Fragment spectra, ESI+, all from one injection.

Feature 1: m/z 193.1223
58.0656:13|71.0493:6 C4H7O+|79.0542:6 C6H7+|81.0699:5 C6H9+|91.0543:11 C7H7+|93.0699:26 C7H9+|95.0493:13 C6H7O+|95.0854:5 C7H11+|99.0441:16 C5H7O2+|105.0698:22 C8H9+|107.0857:21 C8H11+|109.0648:12 C7H9O+|109.1011:5 C8H13+|117.0696:5 C9H9+|119.0857:11 C9H11+|123.0805:7 C8H11O+|133.0283:5|133.0648:17 C9H9O+|133.1012:51 C10H13+|135.0442:39 C8H7O2+|135.0805:100 C9H11O+|147.0803:14 C10H11O+|147.1170:12 C11H15+|149.0967:7 C10H13O+|151.0752:7 C9H11O2+|151.1117:17 C10H15O+|161.0603:10|163.0752:5 C10H11O2+|165.0548:5|165.0907:6 C10H13O2+|165.1270:6 C11H17O+|175.0753:8|175.1117:22 C12H15O+|179.0340:15|188.9245:14|193.1222:55 C12H17O2+ precursor
Annotation: Ion formula C12H17O2+; adduct and structure open. Retention 138 s.
Structure candidates for C12H18O3 [M+H-H2O]+, most likely first: Jasmonic acid, CCC=CCC1C(=O)CCC1CC(=O)O, p=0.11 | not listed, p=0.89

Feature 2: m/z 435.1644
107.0490:1|151.0392:2|167.0706:13 C9H11O3+|181.0494:3|200.0468:1|218.0578:4|221.0814:3|233.0810:100 C13H13O4+|234.0841:8|263.0915:11 C14H15O5+|399.1450:1
Annotation: Ion formula C22H27O9+; adduct and structure open. Class: Furanoid lignans. Retention 154 s.

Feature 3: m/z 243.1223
57.0340:5 C3H5O+|67.0545:3|69.0338:3|79.0544:11 C6H7+|81.0701:19 C6H9+|95.0491:5 C6H7O+|95.0856:31 C7H11+|99.0441:2|101.0232:3|105.0699:17 C8H9+|107.0856:2|109.0648:3|123.0441:2|123.0805:100 C8H11O+|124.0839:3|125.0961:9 C8H13O+|133.0649:4|137.0602:2|140.0470:11 C7H8O3+•|141.0910:16 C8H13O2+|149.0234:7|151.0755:32 C9H11O2+|155.0703:16 C8H11O3+|165.0546:3|169.0858:9 C9H13O3+|179.0704:2|180.0419:2|181.0497:11 C9H9O4+|187.0965:15 C9H15O4+|193.0495:4|195.0651:2|207.0652:4|207.1389:2|215.0703:4|225.0768:2|243.1222:16 C12H19O5+ precursor
Annotation: Ion formula C12H19O5+; adduct and structure open. Retention 145 s.

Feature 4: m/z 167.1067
55.0184:4 C3H3O+|67.0546:5 C5H7+|69.0338:5 C4H5O+|69.0702:3|71.0495:6 C4H7O+|78.0466:3|79.0544:13 C6H7+|81.0700:13 C6H9+|83.0493:3|91.0541:5 C7H7+|93.0699:15 C7H9+|95.0492:7 C6H7O+|95.0856:3|97.0648:6 C6H9O+|99.0441:5 C5H7O2+|105.0700:3|105.9630:3|107.0492:14 C7H7O+|107.0856:33 C8H11+|109.0649:100 C7H9O+|110.0684:5|111.0805:3|121.0648:8 C8H9O+|121.1013:13 C9H13+|123.0441:11 C7H7O2+|123.0803:4 C8H11O+|124.0519:6|125.0599:8 C7H9O2+|125.0961:13 C8H13O+|131.0855:8 C10H11+|139.0755:4|144.9579:3|149.0601:4|149.0963:25 C10H13O+|152.0468:6|167.1066:38 C10H15O2+ precursor
Annotation: Ion formula C10H15O2+; adduct and structure open. Retention 139 s.

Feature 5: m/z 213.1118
79.0544:2|95.0493:1|99.0441:2|103.0541:4|105.0699:3|107.0491:43 C7H7O+|108.0525:1|115.0541:1|117.0699:1|124.0520:1|125.0600:1|131.0492:2|135.0804:16 C9H11O+|145.0760:1|154.0627:2|163.0754:32 C10H11O2+|164.0789:2|167.0703:100 C9H11O3+|168.0736:5|180.0781:3|195.1019:17 C11H15O3+
Annotation: Ion formula C11H17O4+; adduct and structure open. Class: Phenols. Retention 148 s.

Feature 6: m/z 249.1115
105.0698:2 C8H9+|109.0646:2 C7H9O+|121.0647:2 C8H9O+|128.0620:3 C10H8+•|129.0700:7 C10H9+|131.0855:11 C10H11+|133.0648:2 C9H9O+|133.1011:2 C10H13+|141.0701:2 C11H9+|143.0855:3 C11H11+|144.0569:2 C10H8O+•|145.0648:2 C10H9O+|157.0649:5 C11H9O+|159.0805:21 C11H11O+|161.0963:7 C11H13O+|167.1068:2 C10H15O2+|169.0762:2|170.0724:2 C12H10O+•|171.0805:4 C12H11O+|173.0600:3 C11H9O2+|187.0754:18 C12H11O2+|188.0793:2|189.0911:10 C12H13O2+|189.1271:5|191.0681:20|191.1064:4 C12H15O2+|199.0755:2 C13H11O2+|203.0696:2 C12H11O3+|204.0784:9 C12H12O3+•|205.0857:2 C12H13O3+|216.0781:2 C13H12O3+•|217.0851:2 C13H13O3+|219.1017:4 C13H15O3+|221.1168:4 C13H17O3+|231.1012:8 C14H15O3+|249.1115:100 C14H17O4+ precursor
Annotation: Ion formula C14H17O4+; adduct and structure open. Retention 141 s.

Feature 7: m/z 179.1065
56.9652:9|67.0545:6 C5H7+|69.0337:8 C4H5O+|69.0702:5 C5H9+|71.0493:6 C4H7O+|81.0701:17 C6H9+|83.0492:10 C5H7O+|91.0542:23 C7H7+|93.0698:19 C7H9+|95.0491:20 C6H7O+|95.0855:25 C7H11+|99.0439:6 C5H7O2+|105.0699:34 C8H9+|107.0856:17 C8H11+|109.0648:20 C7H9O+|109.1011:18 C8H13+|119.0493:19 C8H7O+|119.0855:54 C9H11+|121.0649:16 C8H9O+|121.1011:15 C9H13+|123.0805:17 C8H11O+|133.0648:8 C9H9O+|133.1011:100 C10H13+|135.0805:9 C9H11O+|137.0597:14 C8H9O2+|137.0962:27 C9H13O+|143.0856:6 C11H11+|147.0440:11|151.0394:10|151.0756:14 C9H11O2+|151.1118:38 C10H15O+|151.1486:10|161.0961:27 C11H13O+|161.1324:8|175.0275:9|179.1066:74 C11H15O2+ precursor
Annotation: C11H15O2+; most likely C11H14O2 as [M+H]+. No structure assigned. Retention 143 s.
Structure candidates, most likely first: Loliolide, CC1(C)CC(O)CC2(C)OC(=O)C=C12 as [M+H-H2O]+, p=0.19 | 4a,7-dimethyl-6,8a-dihydro-5H-chromen-2-one, CC1=CC2OC(=O)C=CC2(C)CC1 as [M+H]+, p=0.04 | not listed, p=0.77

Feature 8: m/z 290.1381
82.0652:8 C5H8N+|91.0542:2 C7H7+|93.0701:2 C7H9+|95.0491:1|100.0757:1 C5H10NO+|105.0335:18 C7H5O+ benzoyl|119.0491:3 C8H7O+|122.0966:2 C8H12N+|123.0443:4|124.1122:3 C8H14N+|139.0390:7|147.0440:2|150.0916:6 C9H12NO+|165.0548:1|168.1020:100 C9H14NO2+ (piece *C1CC2CCC(C1C(=O)O)N2C)|169.1056:4|272.1277:4 C16H18NO3+|290.1384:64 C16H20NO4+ precursor
Annotation: C16H19NO4, seen as [M+H]+. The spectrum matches Benzoylecgonine, CN1C2CCC1C(C(=O)O)C(OC(=O)c1ccccc1)C2 (MSI level 2). Compound class: Benzene and substituted derivatives. Retention 152 s.

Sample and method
Instrument: Q Exactive
Study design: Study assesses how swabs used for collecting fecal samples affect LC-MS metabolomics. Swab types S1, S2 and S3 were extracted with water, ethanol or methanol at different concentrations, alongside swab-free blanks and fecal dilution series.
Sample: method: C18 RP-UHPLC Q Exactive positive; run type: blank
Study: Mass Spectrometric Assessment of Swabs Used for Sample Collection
Tags: Swab, metabolomics, GNPS, feces
Accession: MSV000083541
